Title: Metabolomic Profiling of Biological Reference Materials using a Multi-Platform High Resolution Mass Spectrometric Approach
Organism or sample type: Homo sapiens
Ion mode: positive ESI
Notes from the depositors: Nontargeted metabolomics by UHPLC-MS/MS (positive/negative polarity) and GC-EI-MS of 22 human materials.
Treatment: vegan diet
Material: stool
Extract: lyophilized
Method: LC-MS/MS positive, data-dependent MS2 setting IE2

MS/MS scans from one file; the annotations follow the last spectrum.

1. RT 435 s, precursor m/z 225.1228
55.0544  5 C4H7+ / 86.0598  2 C4H8NO+ / 90.0549  4 C3H8NO2+ / 101.0594  8 C5H9O2+ / 102.0628  4 / 103.0645  2 / 114.0912  2 C6H12NO+ / 123.0914  5 C7H11N2+ / 124.0950  3 / 125.0708  13 C6H9N2O+ / 125.0986  2 / 136.0756  13 C8H10NO+ / 179.1174  5 C10H15N2O+ / 197.0663  3 / 200.0464  2 / 207.0788  2 / 207.1130  5 C11H15N2O2+ / 225.1232  100 C11H17N2O3+ precursor
2. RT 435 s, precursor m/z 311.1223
84.0443  22 C4H6NO+ / 84.0807  5 / 102.0550  7 C4H8NO2+ / 136.0755  52 C8H10NO+ / 153.0651  5 C7H9N2O2+ / 165.0540  19 C9H9O3+ / 182.0810  100 C9H12NO3+ / 214.1265  5 / 247.1073  99 C13H15N2O3+ / 275.1017  5 / 293.1130  68 C14H17N2O5+ / 293.1467  7 / 311.1246  20 C14H19N2O6+ precursor
3. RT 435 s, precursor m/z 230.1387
71.0491  28 C4H7O+ / 84.0807  9 C5H10N+ / 86.0599  7 C4H8NO+ / 92.0811  5 / 100.0756  25 C5H10NO+ / 101.0596  50 C5H9O2+ / 113.0594  41 C6H9O2+ / 117.0545  7 C5H9O3+ / 118.0861  100 C5H12NO2+ / 126.0919  6 C7H12NO+ / 166.0856  6 C9H12NO2+ / 184.0965  12 C9H14NO3+ / 184.1323  6 C10H18NO2+ / 212.0914  14 / 212.1279  7 C11H18NO3+ / 212.1465  5 / 213.1596  15 / 230.1376  34 C11H20NO4+ precursor
4. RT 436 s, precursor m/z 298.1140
101.0598  6 C5H9O2+ / 146.0919  5 C5H12N3O2+ / 152.0565  100 C5H6N5O+ / 166.0718  8 C6H8N5O+ / 198.0760  5 C9H12NO4+ / 280.0815  5 / 280.1180  9
5. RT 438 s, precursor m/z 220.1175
72.0443  6 C3H6NO+ / 84.0807  5 C5H10N+ / 85.0647  12 C5H9O+ / 100.0756  5 C5H10NO+ / 101.0598  7 C5H9O2+ / 112.0756  14 C6H10NO+ / 128.1068  10 C7H14NO+ / 146.1170  8 C7H16NO2+ / 156.1017  78 C8H14NO2+ / 174.1122  72 C8H16NO3+ / 184.0968  13 C9H14NO3+ / 192.1225  18 C8H18NO4+ / 202.1071  100 C9H16NO4+ / 220.1169  17 C9H18NO5+ precursor
6. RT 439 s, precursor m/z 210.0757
55.0545  12 C4H7+ / 83.0491  8 C5H7O+ / 101.0596  36 C5H9O2+ / 109.0760  8 / 110.0599  59 C6H8NO+ / 110.0793  9 / 146.0597  16 C9H8NO+ / 151.0370  5 / 164.0702  100 C9H10NO2+ / 182.0813  9 C9H12NO3+ / 192.0652  25 C10H10NO3+ / 192.1014  5 / 210.0750  72 C10H12NO4+ precursor
7. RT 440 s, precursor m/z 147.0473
55.0545  24 C4H7+ / 65.0056  7 CH5OS+ / 119.0523  100 C5H11OS+ / 147.0471  23 C6H11O2S+ precursor
8. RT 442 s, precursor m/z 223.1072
87.0439  11 C4H7O2+ / 101.0595  6 C5H9O2+ / 123.0915  7 C7H11N2+ / 205.0968  100 C11H13N2O2+ / 223.1073  39 C11H15N2O3+ precursor
9. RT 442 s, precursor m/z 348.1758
86.0963  21 C5H12N+ / 101.0709  4 C4H9N2O+ / 148.0603  6 C5H10NO4+ / 173.1284  37 C8H17N2O2+ / 187.1439  100 C9H19N2O2+ / 201.1228  13 C9H17N2O3+ / 215.1387  23 C10H19N2O3+
10. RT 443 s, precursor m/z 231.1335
86.0963  100 C5H12N+ / 118.0497  12 C4H8NO3+ / 128.1068  69 C7H14NO+ / 231.1317  23 C10H19N2O4+ precursor
11. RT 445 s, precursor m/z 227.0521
70.0653  2 / 116.0698  2 / 138.0911  2 / 139.0367  7 C5H8NaO3+ / 167.0816  7 / 168.0650  4 / 181.0469  42 C7H10NaO4+ / 181.0980  2 / 191.0815  2 / 209.0418  13 C8H10NaO5+ / 209.0936  5 / 209.1280  2 / 210.0764  3 / 227.0522  100 C8H12NaO6+ precursor
12. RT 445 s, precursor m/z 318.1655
72.0807  10 C4H10N+ / 86.0963  71 C5H12N+ / 143.1178  65 C7H15N2O+ / 148.0602  31 C5H10NO4+ / 157.1334  100 C8H17N2O+ / 171.1124  15 C8H15N2O2+ / 173.0915  10 C7H13N2O3+ / 185.1283  34 C9H17N2O2+ / 185.1645  30 C10H21N2O+ / 197.1285  6 C10H17N2O2+ / 201.0864  6 C8H13N2O4+ / 213.1590  9 C11H21N2O2+ / 247.1274  8 / 318.1684  11 C13H24N3O6+ precursor
13. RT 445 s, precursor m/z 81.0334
53.0389  84 C4H5+ / 56.9650  7 / 79.0542  22 / 81.0334  100 C5H5O+ precursor
14. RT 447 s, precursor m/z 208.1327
55.0545  6 C4H7+ / 83.0490  3 C5H7O+ / 101.0596  19 C5H9O2+ / 108.0806  34 C7H10N+ / 121.0840  4 / 149.0593  3 C9H9O2+ / 162.0911  3 C10H12NO+ / 167.0901  2 / 208.1329  100 C12H18NO2+ precursor
15. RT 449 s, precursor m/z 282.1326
100.0755  7 C5H10NO+ / 101.0596  20 C5H9O2+ / 118.0861  100 C5H12NO2+ / 123.0439  21 C7H7O2+ / 165.0544  39 C9H9O3+ / 238.1070  5 C12H16NO4+ / 282.1349  13 C14H20NO5+ precursor
16. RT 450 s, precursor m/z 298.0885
83.0102  3 C2H4NaO2+ / 92.0802  1 / 113.0211  3 C3H6NaO3+ / 178.0862  2 C10H12NO2+ / 204.0659  1 C11H10NO3+ / 208.0575  9 C8H11NNaO4+ / 216.9403  1 / 226.0684  22 C8H13NNaO5+ / 254.1851  2 / 280.0853  1 / 280.1196  4 / 298.0898  100 C11H17NNaO7+ precursor
17. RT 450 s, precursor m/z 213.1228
177.1020  38 C10H13N2O+ / 185.1033  6 / 195.1125  79 C10H15N2O2+ / 213.1229  100 C10H17N2O3+ precursor
18. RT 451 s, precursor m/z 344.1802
70.0651  10 C4H8N+ / 72.0807  41 C4H10N+ / 102.0546  7 C4H8NO2+ / 116.0705  100 C5H10NO2+ / 118.0862  12 C5H12NO2+ / 181.0968  6 C9H13N2O2+ / 201.1231  58 C9H17N2O3+ / 209.0927  8 C10H13N2O3+ / 227.1051  13 C13H13N3O+• / 229.1177  51 C10H17N2O4+ / 326.1239  7 / 326.1666  6
19. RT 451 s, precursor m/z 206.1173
55.0545  7 C4H7+ / 83.0489  3 C5H7O+ / 101.0596  16 C5H9O2+ / 106.0650  41 C7H8N+ / 116.0527  6 / 138.0179  2 / 150.0181  8 / 150.0537  2 / 162.0542  2 C9H8NO2+ / 178.0497  17 / 188.0341  2 / 206.1171  100 C12H16NO2+ precursor
20. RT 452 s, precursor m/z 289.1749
126.0912  22 C7H12NO+ / 144.1018  100 C7H14NO2+ / 154.0860  64 C8H12NO2+ / 186.1689  4 / 289.1760  67 C13H25N2O5+ precursor

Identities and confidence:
1 (225.1228): Ion formula C11H17N2O3+; adduct and structure open.
2 (311.1223): Formula C14H18N2O6, ion [M+H]+. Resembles alpha-Glutamyl-Tyrosine (NC(CCC(=O)O)C(O)=NC(Cc1ccc(O)cc1)C(=O)O) but not peak for peak; possibly an isomer. Class: Organic acids and derivatives / Carboxylic acids and derivatives.
3 (230.1387): Ion C11H20NO4+, likely [M+H]+ of C11H19NO4; structure open. Likely class: Carboxylic acids and derivatives.
Structure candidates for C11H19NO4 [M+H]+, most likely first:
  3-methyl-2-(5-oxohexanoylamino)butanoic acid, CC(=O)CCCC(=O)NC(C(=O)O)C(C)C (0.14)
  CCCC(=O)CC(=O)NC(C(=O)O)C(C)C (in silico) (0.05)
  not listed (0.81)
4 (298.1140): Ion formula C11H16N5O5+; adduct and structure open.
5 (220.1175): Ion C9H18NO5+, likely [M+H]+ of C9H17NO5; structure open. Likely class: Carboxylic acids and derivatives.
6 (210.0757): Ion C10H12NO4+, likely [M+H]+ of C10H11NO4; structure open.
7 (147.0473): Ion formula C6H11O2S+; adduct and structure open.
8 (223.1072): Ion formula C11H15N2O3+; adduct and structure open.
9 (348.1758): Ion C14H26N3O7+, likely [M+H]+ of C14H25N3O7; structure open. Likely class: Polypeptides.
10 (231.1335): Ion C10H19N2O4+, likely [M+H]+ of C10H18N2O4; structure open. Likely class: Carboxylic acids and derivatives.
Structure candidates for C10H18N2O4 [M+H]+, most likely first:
  2-[[(2S)-2-acetamido-4-methylpentanoyl]amino]acetic acid, CC(=O)NC(CC(C)C)C(=O)NCC(=O)O (0.13)
  not listed (0.87)
11 (227.0521): Ion formula C8H12NaO6+; adduct and structure open.
12 (318.1655): Ion C13H24N3O6+, likely [M+H]+ of C13H23N3O6; structure open.
13 (81.0334): Ion formula C5H5O+; adduct and structure open. Possibly formed in the source.
14 (208.1327): Ion formula C12H18NO2+; adduct and structure open.
15 (282.1326): Tentative composition C14H20NO5+.
16 (298.0885): Ion C11H17NNaO7+, likely [M+Na]+ of C11H17NO7; structure open.
Structure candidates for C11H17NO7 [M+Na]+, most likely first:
  CC(O)=NC1C2OCC(O2)C(O)C1OC(C)C(=O)O (0.48)
  CC(=O)NC1C2COC(O2)C(O)C1OC(C)C(=O)O (0.05)
  not listed (0.47)
17 (213.1228): Ion C10H17N2O3+, likely [M+H]+ of C10H16N2O3; structure open. Likely class: Diazines.
Structure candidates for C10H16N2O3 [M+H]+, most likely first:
  OCCc1cnc(CCO)c(CCO)n1 (in silico) (0.15)
  CC(O)c1nc(CCO)cnc1CCO (in silico) (0.03)
  not listed (0.82)
18 (344.1802): Ion C15H26N3O6+, likely [M+H]+ of C15H25N3O6; structure open. Likely class: Carboxylic acids and derivatives.
Structure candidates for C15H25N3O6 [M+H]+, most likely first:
  Val-Glu-Pro, CC(C)C(N)C(=O)NC(CCC(=O)O)C(=O)N1CCCC1C(=O)O (0.38)
  Glu-Val-Pro, CC(C)C(NC(=O)C(N)CCC(=O)O)C(=O)N1CCCC1C(=O)O (0.11)
  not listed (0.51)
19 (206.1173): Ion formula C12H16NO2+; adduct and structure open.
20 (289.1749): Ion C13H25N2O5+, likely [M+H]+ of C13H24N2O5; structure open. Likely class: Carboxylic acids and derivatives.
